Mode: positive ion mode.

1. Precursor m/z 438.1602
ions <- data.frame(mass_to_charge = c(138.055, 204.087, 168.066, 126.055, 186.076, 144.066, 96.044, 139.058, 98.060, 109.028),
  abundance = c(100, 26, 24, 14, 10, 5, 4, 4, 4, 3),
  label = c("C7H8NO2+", "C8H14NO5+", "C8H10NO3+", "C6H8NO2+", "C8H12NO4+", "C6H10NO3+", "C5H6NO+", NA, NA, NA))
Interpretation: The ion is C17H28NO12+. Confidence 0.99. Retention 2.8 min.

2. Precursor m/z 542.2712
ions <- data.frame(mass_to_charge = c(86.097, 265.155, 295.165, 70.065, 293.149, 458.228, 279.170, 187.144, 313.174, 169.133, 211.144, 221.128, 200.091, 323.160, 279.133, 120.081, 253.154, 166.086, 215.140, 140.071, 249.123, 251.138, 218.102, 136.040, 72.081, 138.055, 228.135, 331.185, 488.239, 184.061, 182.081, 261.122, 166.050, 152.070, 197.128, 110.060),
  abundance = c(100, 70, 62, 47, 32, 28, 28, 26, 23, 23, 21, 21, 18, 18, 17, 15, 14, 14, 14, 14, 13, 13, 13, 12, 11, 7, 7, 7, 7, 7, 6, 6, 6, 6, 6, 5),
  label = c("C5H12N+", "C14H21N2O3+", "C15H23N2O4+", "C4H8N+", "C15H21N2O4+", "C24H32N3O6+ (loss of CH8O4)", "C15H23N2O3+", "C9H19N2O2+", NA, "C9H17N2O+", "C11H19N2O2+", "C12H17N2O2+", "C9H14NO4+", "C16H23N2O5+", "C14H19N2O4+", "C8H10N+", "C13H21N2O3+", "C9H12NO2+", "C10H19N2O3+", "C7H10NO2+", "C13H17N2O3+", "C13H19N2O3+", "C9H16NO5+", "C7H6NO2+", "C4H10N+", "C7H8NO2+", "C10H18N3O3+", "C15H27N2O6+", "C25H34N3O7+ (loss of 3 H2O)", "C8H10NO4+", "C9H12NO3+", "C14H17N2O3+", "C8H8NO3+", "C8H10NO2+", "C10H17N2O2+", "C6H8NO+"))
Interpretation: Likely formula C25H39N3O10 ([M+H]+, ion C25H40N3O10+). Confidence 0.93. Retention 2.7 min.
Chance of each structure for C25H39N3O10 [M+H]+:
- CC(C)CC(NC(=O)C(NCC(=O)C(O)C(O)C(O)CO)C(C)O)C(=O)NC(Cc1ccccc1)C(=O)O (in silico), p=0.16
- CCC(C)C(NC(=O)C(NCC(=O)C(O)C(O)C(O)CO)C(C)O)C(=O)NC(Cc1ccccc1)C(=O)O (in silico), p=0.03
- none of these, p=0.81

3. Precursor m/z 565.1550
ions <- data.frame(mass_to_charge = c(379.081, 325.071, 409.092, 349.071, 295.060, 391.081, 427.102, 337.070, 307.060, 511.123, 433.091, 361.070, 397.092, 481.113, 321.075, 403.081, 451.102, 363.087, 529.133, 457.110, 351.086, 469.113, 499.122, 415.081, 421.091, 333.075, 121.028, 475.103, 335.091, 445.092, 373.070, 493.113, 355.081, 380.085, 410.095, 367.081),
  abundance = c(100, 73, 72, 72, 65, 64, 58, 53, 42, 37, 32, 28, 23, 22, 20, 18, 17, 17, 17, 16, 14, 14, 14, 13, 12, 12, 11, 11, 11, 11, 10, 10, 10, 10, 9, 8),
  label = c(NA, "C18H13O6+", NA, NA, "C17H11O5+", NA, "C22H19O9+", "C19H13O6+", "C18H11O5+", "C26H23O11+ (loss of 3 H2O)", "C24H17O8+", NA, "C21H17O8+", "C25H21O10+ (loss of CH8O4)", NA, "C23H15O7+", "C24H19O9+", NA, "C26H25O12+ (loss of 2 H2O)", NA, "C20H15O6+", NA, "C25H23O11+ (loss of CH6O3)", "C24H15O7+", "C23H17O8+", NA, NA, "C26H19O9+ (loss of H10O5)", NA, "C25H17O8+", NA, "C26H21O10+ (loss of H8O4)", "C19H15O7+", NA, NA, "C20H15O7+"))
Interpretation: C26H28O14, seen as [M+H]+. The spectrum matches Isoschaftoside, c1(O)ccc(-c2cc(=O)c3c(O)c(C4OCC(O)C(O)C4O)c(O)c(C4OC(CO)C(O)C(O)C4O)c3o2)cc1 (MSI level 2). Could also be Schaftoside (O=c1cc(-c2ccc(O)cc2)oc2c(C3OCC(O)C(O)C3O)c(O)c(C3OC(CO)C(O)C(O)C3O)c(O)c12). Retention 2.7 min.

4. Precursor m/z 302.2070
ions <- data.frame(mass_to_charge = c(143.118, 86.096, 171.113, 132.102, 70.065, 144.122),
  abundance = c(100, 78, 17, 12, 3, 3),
  label = c("C7H15N2O+", "C5H12N+", "C8H15N2O2+", "C6H14NO2+", NA, NA))
Interpretation: Likely formula C14H27N3O4 ([M+H]+, ion C14H28N3O4+). Confidence 0.99. Retention 2.8 min.
Chance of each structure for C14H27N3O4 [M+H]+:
- Gly-Ile-Ile, CCC(C)C(NC(=O)C(NC(=O)CN)C(C)CC)C(=O)O, p=0.17
- Gly-Leu-Ile, CCC(C)C(NC(=O)C(CC(C)C)NC(=O)CN)C(=O)O, p=0.05
- Gly-Ile-Leu, CCC(C)C(NC(=O)CN)C(=O)NC(CC(C)C)C(=O)O, p=0.04
- none of these, p=0.74

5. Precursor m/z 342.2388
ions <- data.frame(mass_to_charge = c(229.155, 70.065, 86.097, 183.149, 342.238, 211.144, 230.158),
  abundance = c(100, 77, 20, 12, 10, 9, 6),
  label = c("C11H21N2O3+", "C4H8N+", "C5H12N+", "C10H19N2O+", "C17H32N3O4+ precursor", "C11H19N2O2+", NA))
Interpretation: [M+H]+, C17H31N3O4, CCC(C)C(N)C(=O)N1CCCC1C(=O)NC(C(=O)O)C(C)CC, diprotin A [level 2] A positional isomer or stereoisomer could give the same spectrum. Retention 2.7 min.

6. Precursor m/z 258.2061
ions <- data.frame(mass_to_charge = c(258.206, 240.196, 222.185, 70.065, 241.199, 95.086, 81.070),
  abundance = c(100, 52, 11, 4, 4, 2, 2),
  label = c("C14H28NO3+ precursor", "C14H26NO2+ (loss of H2O)", "C14H24NO+ (loss of 2 H2O)", "C4H8N+", NA, "C7H11+", NA))
Interpretation: Likely formula C14H27NO3 ([M+H]+, ion C14H28NO3+). Confidence 0.95. Retention 2.7 min.
Chance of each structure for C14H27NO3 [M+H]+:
- CC1NC(CCCCCCCC(=O)O)CCC1O, p=0.21
- none of these, p=0.79

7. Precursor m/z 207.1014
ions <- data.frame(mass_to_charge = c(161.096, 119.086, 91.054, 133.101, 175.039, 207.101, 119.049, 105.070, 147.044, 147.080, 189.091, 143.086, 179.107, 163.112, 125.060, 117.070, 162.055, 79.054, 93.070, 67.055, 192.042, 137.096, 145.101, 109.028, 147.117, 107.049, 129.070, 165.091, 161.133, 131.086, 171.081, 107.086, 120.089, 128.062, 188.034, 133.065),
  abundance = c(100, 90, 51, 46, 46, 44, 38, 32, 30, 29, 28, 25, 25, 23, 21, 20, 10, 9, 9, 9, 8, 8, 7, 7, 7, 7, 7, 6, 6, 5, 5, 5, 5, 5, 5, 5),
  label = c("C11H13O+ (loss of CH2O2)", "C9H11+ (loss of C3H4O3)", "C7H7+", "C10H13+ (loss of C2H2O3)", NA, "C12H15O3+ precursor", "C8H7O+ (loss of C4H8O2)", "C8H9+", "C9H7O2+ (loss of C3H8O)", "C10H11O+ (loss of C2H4O2)", "C12H13O2+ (loss of H2O)", "C11H11+ (loss of CH2O2 + H2O)", "C11H15O2+ (loss of CO)", "C11H15O+ (loss of CO2)", "C7H9O2+ (loss of C5H6O)", "C9H9+ (loss of C3H6O3)", NA, "C6H7+", "C7H9+", "C5H7+", NA, "C9H13O+ (loss of C3H2O2)", "C11H13+ (loss of CH2O3)", "C6H5O2+ (loss of C6H10O)", NA, "C7H7O+", "C10H9+ (loss of C2H6O3)", "C10H13O2+ (loss of C2H2O)", NA, "C10H11+ (loss of C2H4O3)", "C12H11O+ (loss of 2 H2O)", "C8H11+", NA, NA, NA, "C9H9O+ (loss of C3H6O2)"))
Interpretation: The ion is C12H15O3+. Confidence 1.00. Retention 2.8 min.

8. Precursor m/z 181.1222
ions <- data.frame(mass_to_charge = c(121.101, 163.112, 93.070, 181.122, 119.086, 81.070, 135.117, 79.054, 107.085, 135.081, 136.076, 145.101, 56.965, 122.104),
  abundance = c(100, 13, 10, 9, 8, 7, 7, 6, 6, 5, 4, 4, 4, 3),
  label = c("C9H13+ (loss of C2H4O2)", "C11H15O+ (loss of H2O)", "C7H9+ (loss of C4H8O2)", "C11H17O2+ precursor", "C9H11+ (loss of C2H6O2)", "C6H9+", "C10H15+ (loss of CH2O2)", "C6H7+", "C8H11+ (loss of C3H6O2)", "C9H11O+ (loss of C2H6O)", NA, NA, NA, NA))
Interpretation: Likely formula C11H16O2 ([M+H]+, ion C11H17O2+). Confidence 0.89. Retention 2.7 min.

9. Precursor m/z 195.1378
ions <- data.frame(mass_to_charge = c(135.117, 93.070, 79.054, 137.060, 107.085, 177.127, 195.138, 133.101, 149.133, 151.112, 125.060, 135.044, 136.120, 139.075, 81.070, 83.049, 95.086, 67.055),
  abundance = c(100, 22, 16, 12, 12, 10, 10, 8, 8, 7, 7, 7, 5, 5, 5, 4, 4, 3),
  label = c("C10H15+ (loss of C2H4O2)", "C7H9+", "C6H7+", "C8H9O2+ (loss of C4H10)", "C8H11+ (loss of C4H8O2)", "C12H17O+ (loss of H2O)", "C12H19O2+ precursor", "C10H13+ (loss of C2H6O2)", "C11H17+ (loss of CH2O2)", "C10H15O+ (loss of C2H4O)", "C7H9O2+ (loss of C5H10)", NA, NA, "C8H11O2+ (loss of C4H8)", "C6H9+", "C5H7O+", NA, NA))
Interpretation: The ion is C12H19O2+. Confidence 1.00. Retention 2.7 min.

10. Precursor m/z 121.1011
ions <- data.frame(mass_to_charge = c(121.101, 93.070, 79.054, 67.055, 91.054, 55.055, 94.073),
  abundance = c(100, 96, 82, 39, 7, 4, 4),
  label = c("C9H13+ precursor", "C7H9+ (loss of C2H4)", "C6H7+ (loss of C3H6)", "C5H7+ (loss of C4H6)", "C7H7+ (loss of C2H6)", "C4H7+ (loss of C5H6)", NA))
Interpretation: The ion is C9H13+. Confidence 1.00. Retention 2.7 min.

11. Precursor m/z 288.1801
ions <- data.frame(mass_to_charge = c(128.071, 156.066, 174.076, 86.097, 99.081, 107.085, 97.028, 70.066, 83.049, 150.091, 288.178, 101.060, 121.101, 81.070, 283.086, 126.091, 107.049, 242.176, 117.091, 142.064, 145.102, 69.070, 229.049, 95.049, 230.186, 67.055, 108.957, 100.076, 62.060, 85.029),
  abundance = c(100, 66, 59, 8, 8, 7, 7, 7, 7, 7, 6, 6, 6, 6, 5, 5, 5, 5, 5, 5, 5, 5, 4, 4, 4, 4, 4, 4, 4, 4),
  label = c("C6H10NO2+", "C7H10NO3+", "C7H12NO4+", "C5H12N+", "C6H11O+", "C8H11+", "C5H5O2+", "C4H8N+", "C5H7O+", "C9H12NO+", "C14H26NO5+ precursor", "C5H9O2+", "C9H13+", "C6H9+", NA, "C7H12NO+", "C7H7O+", "C13H24NO3+ (loss of CH2O2)", "C6H13O2+", NA, NA, "C5H9+", NA, "C6H7O+", NA, "C5H7+", NA, "C5H10NO+", "C2H8NO+", NA))
Interpretation: Likely formula C14H25NO5 ([M+H]+, ion C14H26NO5+). Confidence 0.86. Retention 2.8 min.

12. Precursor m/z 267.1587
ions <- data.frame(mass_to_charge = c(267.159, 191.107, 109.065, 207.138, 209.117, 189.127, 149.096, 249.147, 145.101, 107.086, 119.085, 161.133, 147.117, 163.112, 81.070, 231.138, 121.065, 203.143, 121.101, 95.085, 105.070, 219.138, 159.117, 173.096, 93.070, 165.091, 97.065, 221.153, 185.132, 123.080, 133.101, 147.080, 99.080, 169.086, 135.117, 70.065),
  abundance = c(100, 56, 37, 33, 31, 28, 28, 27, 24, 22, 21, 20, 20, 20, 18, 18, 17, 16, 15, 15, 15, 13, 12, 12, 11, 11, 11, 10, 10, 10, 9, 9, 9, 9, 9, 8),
  label = c("C15H23O4+ precursor", "C12H15O2+ (loss of C3H8O2)", "C7H9O+", "C13H19O2+ (loss of C2H4O2)", "C12H17O3+ (loss of C3H6O)", "C13H17O+ (loss of C2H6O3)", "C10H13O+", NA, "C11H13+", "C8H11+", "C9H11+", "C12H17+", "C11H15+", "C11H15O+", "C6H9+", "C15H19O2+ (loss of 2 H2O)", "C8H9O+", "C14H19O+ (loss of CH2O2 + H2O)", "C9H13+", "C7H11+", "C8H9+", "C14H19O2+ (loss of CH4O2)", "C12H15+", "C12H13O+ (loss of C3H10O3)", "C7H9+", "C10H13O2+", "C6H9O+", "C14H21O2+ (loss of CH2O2)", "C14H17+ (loss of CH6O4)", "C8H11O+", "C10H13+", "C10H11O+", "C6H11O+", "C9H13O3+ (loss of C6H10O)", "C10H15+", NA))
Interpretation: The ion is best explained as C15H23O4+. Retention 2.8 min.

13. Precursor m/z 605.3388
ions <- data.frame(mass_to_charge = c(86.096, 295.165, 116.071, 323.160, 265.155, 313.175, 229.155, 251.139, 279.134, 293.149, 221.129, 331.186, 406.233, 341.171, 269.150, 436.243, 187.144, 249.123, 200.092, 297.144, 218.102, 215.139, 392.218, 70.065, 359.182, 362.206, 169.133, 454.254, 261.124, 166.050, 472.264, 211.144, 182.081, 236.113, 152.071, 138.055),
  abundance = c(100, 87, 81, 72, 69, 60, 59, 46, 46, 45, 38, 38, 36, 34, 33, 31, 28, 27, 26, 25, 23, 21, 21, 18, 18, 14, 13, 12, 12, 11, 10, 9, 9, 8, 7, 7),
  label = c("C5H12N+", "C15H23N2O4+", "C5H10NO2+", "C16H23N2O5+", "C14H21N2O3+", "C15H25N2O5+", "C11H21N2O3+", "C13H19N2O3+", "C14H19N2O4+", "C15H21N2O4+", "C12H17N2O2+", "C15H27N2O6+", "C23H34O6+•", "C16H25N2O6+", "C13H21N2O4+", NA, "C9H19N2O2+", "C13H17N2O3+", "C9H14NO4+", "C14H21N2O5+", "C9H16NO5+", "C10H19N2O3+", "C22H32O6+•", "C4H8N+", "C16H27N2O7+", NA, "C9H17N2O+", "C22H36N3O7+", "C14H17N2O3+", "C8H8NO3+", "C22H38N3O8+", "C11H19N2O2+", "C9H12NO3+", "C9H18NO6+", "C8H10NO2+", "C7H8NO2+"))
Interpretation: Likely formula C27H48N4O11 ([M+H]+, ion C27H49N4O11+). Confidence 0.92. Retention 2.8 min.

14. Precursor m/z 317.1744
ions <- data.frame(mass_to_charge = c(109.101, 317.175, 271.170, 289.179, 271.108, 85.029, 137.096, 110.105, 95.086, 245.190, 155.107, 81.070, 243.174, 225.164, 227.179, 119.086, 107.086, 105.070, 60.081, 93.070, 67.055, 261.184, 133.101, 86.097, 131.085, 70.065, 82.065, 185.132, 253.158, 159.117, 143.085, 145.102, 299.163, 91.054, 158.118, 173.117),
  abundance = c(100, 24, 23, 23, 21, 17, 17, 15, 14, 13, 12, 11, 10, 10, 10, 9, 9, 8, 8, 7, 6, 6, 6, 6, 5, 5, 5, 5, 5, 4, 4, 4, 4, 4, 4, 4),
  label = c("C8H13+", "C19H25O4+ precursor", "C18H23O2+ (loss of CH2O2)", "C18H25O3+ (loss of CO)", NA, "C4H5O2+", "C9H13O+", NA, "C7H11+", "C17H25O+ (loss of C2O3)", "C9H15O2+", "C6H9+", "C17H23O+ (loss of C2H2O3)", "C17H21+ (loss of C2H4O4)", "C17H23+ (loss of C2H2O4)", "C9H11+", "C8H11+", "C8H9+", NA, "C7H9+", "C5H7+", "C17H25O2+ (loss of C2O2)", "C10H13+", NA, "C10H11+", NA, NA, "C14H17+", "C18H21O+ (loss of CH2O2 + H2O)", "C12H15+", "C11H11+", "C11H13+", "C19H23O3+ (loss of H2O)", "C7H7+", NA, NA))
Interpretation: The ion is C19H25O4+. Confidence 1.00. Retention 2.6 min.

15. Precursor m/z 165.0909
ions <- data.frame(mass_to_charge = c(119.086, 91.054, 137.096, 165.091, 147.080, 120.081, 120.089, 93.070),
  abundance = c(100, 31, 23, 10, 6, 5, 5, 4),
  label = c("C9H11+ (loss of CH2O2)", "C7H7+ (loss of C3H6O2)", "C9H13O+ (loss of CO)", "C10H13O2+ precursor", "C10H11O+ (loss of H2O)", NA, NA, NA))
Interpretation: The ion is C10H13O2+. Confidence 1.00. Retention 2.7 min.

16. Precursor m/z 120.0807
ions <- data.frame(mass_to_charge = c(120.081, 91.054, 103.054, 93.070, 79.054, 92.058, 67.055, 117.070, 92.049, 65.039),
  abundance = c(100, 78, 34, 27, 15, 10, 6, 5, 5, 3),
  label = c("C8H10N+ precursor", "C7H7+ (loss of CH3N)", "C8H7+ (loss of NH3)", "C7H9+ (loss of HCN)", "C6H7+ (loss of C2H3N)", NA, "C5H7+ (loss of C3H3N)", NA, "C6H6N+ (loss of C2H4)", NA))
Interpretation: The ion is C8H10N+. Possibly formed in the source. Confidence 1.00. Retention 2.7 min.

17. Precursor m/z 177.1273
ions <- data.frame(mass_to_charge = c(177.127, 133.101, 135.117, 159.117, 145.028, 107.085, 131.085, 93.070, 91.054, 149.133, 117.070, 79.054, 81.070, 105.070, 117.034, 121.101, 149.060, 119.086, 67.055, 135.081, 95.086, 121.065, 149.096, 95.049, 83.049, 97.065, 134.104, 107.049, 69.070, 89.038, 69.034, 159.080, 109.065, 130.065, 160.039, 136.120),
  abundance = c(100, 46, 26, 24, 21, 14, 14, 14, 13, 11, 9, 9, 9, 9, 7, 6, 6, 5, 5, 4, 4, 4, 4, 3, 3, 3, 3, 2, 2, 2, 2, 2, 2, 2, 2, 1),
  label = c("C12H17O+ precursor", "C10H13+ (loss of C2H4O)", "C10H15+ (loss of C2H2O)", "C12H15+ (loss of H2O)", NA, "C8H11+ (loss of C4H6O)", "C10H11+ (loss of C2H6O)", "C7H9+ (loss of C5H8O)", "C7H7+ (loss of C5H10O)", "C11H17+ (loss of CO)", "C9H9+ (loss of C3H8O)", "C6H7+ (loss of C6H10O)", "C6H9+ (loss of C6H8O)", "C8H9+ (loss of C4H8O)", NA, "C9H13+ (loss of C3H4O)", NA, "C9H11+ (loss of C3H6O)", "C5H7+", "C9H11O+ (loss of C3H6)", "C7H11+ (loss of C5H6O)", "C8H9O+ (loss of C4H8)", "C10H13O+ (loss of C2H4)", "C6H7O+ (loss of C6H10)", "C5H7O+ (loss of C7H10)", "C6H9O+ (loss of C6H8)", NA, "C7H7O+ (loss of C5H10)", "C5H9+", NA, NA, NA, NA, NA, NA, NA))
Interpretation: The ion is C12H17O+. Confidence 1.00. Retention 2.7 min.

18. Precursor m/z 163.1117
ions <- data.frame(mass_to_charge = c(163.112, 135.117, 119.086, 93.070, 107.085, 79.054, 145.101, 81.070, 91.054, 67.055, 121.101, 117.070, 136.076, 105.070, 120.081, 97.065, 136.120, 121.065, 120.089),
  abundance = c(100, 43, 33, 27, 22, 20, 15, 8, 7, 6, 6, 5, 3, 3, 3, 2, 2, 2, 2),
  label = c("C11H15O+ precursor", "C10H15+ (loss of CO)", "C9H11+ (loss of C2H4O)", "C7H9+ (loss of C4H6O)", "C8H11+ (loss of C3H4O)", "C6H7+ (loss of C5H8O)", "C11H13+ (loss of H2O)", "C6H9+ (loss of C5H6O)", "C7H7+ (loss of C4H8O)", "C5H7+ (loss of C6H8O)", "C9H13+ (loss of C2H2O)", "C9H9+ (loss of C2H6O)", NA, "C8H9+ (loss of C3H6O)", NA, "C6H9O+ (loss of C5H6)", NA, NA, NA))
Interpretation: The ion is C11H15O+. Confidence 1.00. Retention 2.7 min.

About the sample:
Sample origin: Homo sapiens
Instrument: Q Exactive
Preparation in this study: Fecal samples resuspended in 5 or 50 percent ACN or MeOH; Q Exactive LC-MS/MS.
Extract: 5% acetonitrile
Material: feces
Study: Fecal characterization test dataset
Keywords: feces
Repository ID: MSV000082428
